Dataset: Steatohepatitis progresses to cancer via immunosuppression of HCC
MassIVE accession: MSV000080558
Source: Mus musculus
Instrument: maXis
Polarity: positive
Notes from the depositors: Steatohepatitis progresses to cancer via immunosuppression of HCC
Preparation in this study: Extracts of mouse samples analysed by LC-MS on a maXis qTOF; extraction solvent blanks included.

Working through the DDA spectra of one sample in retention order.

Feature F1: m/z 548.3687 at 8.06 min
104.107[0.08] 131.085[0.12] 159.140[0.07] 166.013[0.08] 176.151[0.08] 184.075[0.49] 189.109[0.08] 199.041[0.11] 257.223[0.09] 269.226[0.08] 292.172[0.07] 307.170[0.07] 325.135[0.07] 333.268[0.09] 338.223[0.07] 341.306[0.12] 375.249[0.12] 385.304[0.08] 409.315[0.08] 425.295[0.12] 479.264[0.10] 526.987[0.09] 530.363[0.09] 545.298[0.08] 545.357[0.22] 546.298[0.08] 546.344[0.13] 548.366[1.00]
Lipid: LPC 20:2 (C28H54NO7P, [M+H]+). The chain is known only by its carbons and double bonds.
Annotated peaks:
  548.366 C28H55NO7P+ precursor
  530.363 C28H53NO6P+ loss of H2O
  341.306 C21H41O3+
  269.226 C20H29+
  166.013 C7H4NO4+
  131.085 C10H11+
  104.107 C5H14NO+

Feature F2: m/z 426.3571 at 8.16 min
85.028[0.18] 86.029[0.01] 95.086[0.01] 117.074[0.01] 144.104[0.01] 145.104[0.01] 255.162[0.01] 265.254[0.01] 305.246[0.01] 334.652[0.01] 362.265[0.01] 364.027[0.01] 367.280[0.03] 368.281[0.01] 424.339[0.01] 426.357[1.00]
acylcarnitine; CAR 18:1; C25H47NO4; [M+H]+. Double-bond position and branching are not determined.
Annotated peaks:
  426.357 C25H48NO4+ precursor
  265.254 C18H33O+
  95.086 C7H11+
  85.028 C4H5O2+

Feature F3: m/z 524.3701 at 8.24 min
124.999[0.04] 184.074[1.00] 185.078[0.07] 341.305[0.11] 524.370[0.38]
The ion is C26H55NO7P+. Estimated probability 1.00.
Annotated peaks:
  524.370 C26H55NO7P+ precursor
  341.305 C21H41O3+
  124.999 C2H6O4P+

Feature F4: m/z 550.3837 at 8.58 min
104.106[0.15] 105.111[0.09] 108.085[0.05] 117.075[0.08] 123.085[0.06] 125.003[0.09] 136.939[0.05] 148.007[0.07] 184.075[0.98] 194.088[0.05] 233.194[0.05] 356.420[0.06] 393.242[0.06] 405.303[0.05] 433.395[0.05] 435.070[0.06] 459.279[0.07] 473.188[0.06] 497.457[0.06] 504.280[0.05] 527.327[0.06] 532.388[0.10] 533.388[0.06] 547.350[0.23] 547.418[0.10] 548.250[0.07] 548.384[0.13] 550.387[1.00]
Level 3: LPC 20:1 | C28H56NO7P | [M+H]+.
Annotated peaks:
  550.387 C28H57NO7P+ precursor
  405.303 C25H41O4+
  393.242 C19H38O6P+
  104.106 C5H14NO+

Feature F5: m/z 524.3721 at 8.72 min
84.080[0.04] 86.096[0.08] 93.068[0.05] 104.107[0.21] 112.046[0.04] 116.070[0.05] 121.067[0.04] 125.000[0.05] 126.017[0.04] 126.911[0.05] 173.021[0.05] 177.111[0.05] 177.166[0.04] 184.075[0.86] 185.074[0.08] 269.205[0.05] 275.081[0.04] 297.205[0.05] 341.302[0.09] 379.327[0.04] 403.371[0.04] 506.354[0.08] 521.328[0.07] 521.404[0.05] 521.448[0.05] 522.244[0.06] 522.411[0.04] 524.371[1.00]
lysophosphatidylcholine; LPC 18:0; C26H54NO7P; [M+H]+.
Annotated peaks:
  524.371 C26H55NO7P+ precursor
  341.302 C21H41O3+
  184.075 C12H10NO+
  126.017 C5H4NO3+
  125.000 C2H6O4P+
  116.070 C5H10NO2+
  104.107 C5H14NO+
  86.096 C5H12N+
  84.080 C5H10N+

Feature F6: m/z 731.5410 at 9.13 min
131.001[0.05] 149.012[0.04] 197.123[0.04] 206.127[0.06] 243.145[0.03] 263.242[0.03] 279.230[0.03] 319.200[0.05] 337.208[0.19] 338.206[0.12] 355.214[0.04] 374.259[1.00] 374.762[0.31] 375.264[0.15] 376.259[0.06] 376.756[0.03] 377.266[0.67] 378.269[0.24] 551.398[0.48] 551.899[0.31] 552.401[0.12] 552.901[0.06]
The ion is C42H76NaO8+. Estimated probability 0.90.
Annotated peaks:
  551.398 C32H55O7+
  355.214 C19H31O6+

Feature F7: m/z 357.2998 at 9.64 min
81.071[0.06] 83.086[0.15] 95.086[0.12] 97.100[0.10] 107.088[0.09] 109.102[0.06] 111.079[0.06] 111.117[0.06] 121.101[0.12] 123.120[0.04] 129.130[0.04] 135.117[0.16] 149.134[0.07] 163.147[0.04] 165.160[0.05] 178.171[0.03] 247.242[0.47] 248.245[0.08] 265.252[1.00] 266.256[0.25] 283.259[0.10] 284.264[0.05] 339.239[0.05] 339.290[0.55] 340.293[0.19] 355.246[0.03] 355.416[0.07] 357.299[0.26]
[M+H]+ of C21H40O4. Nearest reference: MG 18:1; the fit is partial.
Annotated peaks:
  357.299 C21H41O4+ precursor
  339.290 C21H39O3+ loss of H2O
  265.252 C18H33O+ loss of C3H8O3
  247.242 C18H31+
  163.147 C12H19+
  149.134 C11H17+
  135.117 C10H15+
  121.101 C9H13+
  111.117 C8H15+
  111.079 C7H11O+
  109.102 C8H13+
  97.100 C7H13+
  95.086 C7H11+
  83.086 C6H11+
  81.071 C6H9+

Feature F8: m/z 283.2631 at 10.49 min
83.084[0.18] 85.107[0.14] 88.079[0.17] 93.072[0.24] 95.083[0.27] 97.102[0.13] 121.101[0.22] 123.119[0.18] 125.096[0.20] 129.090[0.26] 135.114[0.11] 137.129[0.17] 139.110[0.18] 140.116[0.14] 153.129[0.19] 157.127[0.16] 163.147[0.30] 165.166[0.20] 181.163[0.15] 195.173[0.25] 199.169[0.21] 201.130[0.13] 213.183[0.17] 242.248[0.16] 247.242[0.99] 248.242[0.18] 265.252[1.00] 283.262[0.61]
The ion is C18H35O2+. Estimated probability 1.00.
Annotated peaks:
  283.262 C18H35O2+ precursor
  265.252 C18H33O+ loss of H2O
  247.242 C18H31+ loss of 2 H2O
  213.183 C13H25O2+ loss of C5H10
  199.169 C12H23O2+ loss of C6H12
  195.173 C13H23O+ loss of C5H12O
  153.129 C10H17O+
  139.110 C9H15O+
  129.090 C7H13O2+
  125.096 C8H13O+
  121.101 C9H13+
  97.102 C7H13+
  83.084 C6H11+

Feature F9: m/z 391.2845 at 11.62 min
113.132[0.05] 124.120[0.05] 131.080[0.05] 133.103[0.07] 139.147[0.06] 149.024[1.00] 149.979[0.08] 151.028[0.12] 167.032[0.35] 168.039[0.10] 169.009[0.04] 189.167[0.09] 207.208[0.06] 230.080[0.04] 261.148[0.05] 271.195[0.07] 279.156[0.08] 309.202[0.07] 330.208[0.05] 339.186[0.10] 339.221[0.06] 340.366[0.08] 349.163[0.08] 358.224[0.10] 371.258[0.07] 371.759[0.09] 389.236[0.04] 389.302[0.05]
Likely formula C24H38O4 ([M+H]+, ion C24H39O4+). Estimated probability 0.91.
Annotated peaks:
  279.156 C16H23O4+
  261.148 C16H21O3+
  207.208 C15H27+
  167.032 C8H7O4+
  149.024 C8H5O3+
  139.147 C10H19+
  113.132 C8H17+

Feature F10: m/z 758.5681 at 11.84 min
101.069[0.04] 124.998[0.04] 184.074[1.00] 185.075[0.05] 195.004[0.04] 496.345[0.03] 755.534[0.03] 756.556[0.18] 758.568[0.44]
[M+H]+ of PC 34:2, C42H80NO8P (rule-based lipid annotation). Only the total of carbons and double bonds is known.
Annotated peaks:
  758.568 C42H81NO8P+ precursor
  124.998 C2H6O4P+

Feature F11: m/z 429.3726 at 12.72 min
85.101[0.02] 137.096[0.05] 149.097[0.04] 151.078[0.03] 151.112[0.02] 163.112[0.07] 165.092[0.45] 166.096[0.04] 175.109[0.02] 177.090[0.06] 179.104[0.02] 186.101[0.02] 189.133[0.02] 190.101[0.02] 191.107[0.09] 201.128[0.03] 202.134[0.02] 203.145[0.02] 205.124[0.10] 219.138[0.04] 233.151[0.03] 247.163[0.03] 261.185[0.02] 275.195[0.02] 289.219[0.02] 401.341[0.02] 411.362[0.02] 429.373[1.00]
The ion is C29H49O2+. Class: Prenol lipids. Estimated probability 0.99.
Annotated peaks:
  429.373 C29H49O2+ precursor
  411.362 C29H47O+ loss of H2O
  401.341 C27H45O2+ loss of C2H4
  261.185 C17H25O2+
  219.138 C14H19O2+
  201.128 C14H17O+
  191.107 C12H15O2+
  177.090 C11H13O2+
  165.092 C10H13O2+
  163.112 C11H15O+
  149.097 C10H13O+
  137.096 C9H13O+
Candidates, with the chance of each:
  Cc1c(C)c2c(c(C)c1O)C=CC(C)(CCCC(C)CCCC(C)CCCC(C)C)O2 as [M+H]+ (0.12)
  Tocopherylquinone, CC1=C(C)C(=O)C(CCC(C)(O)CCCC(C)CCCC(C)CCCC(C)C)=C(C)C1=O as [M+H-H2O]+ (0.09)
  Cc1c(C)c2c(c(C)c1O)CCC(C)(CCCC(C)CCCC(C)CCCC(C)(C)O)O2 as [M+H-H2O]+ (0.04)
  13-hydroxy-alpha-tocopherol, Cc1c(C)c2c(c(C)c1O)CCC(C)(CCCC(C)CCCC(C)CCCC(C)CO)O2 as [M+H-H2O]+ (0.03)
  something else (0.72)
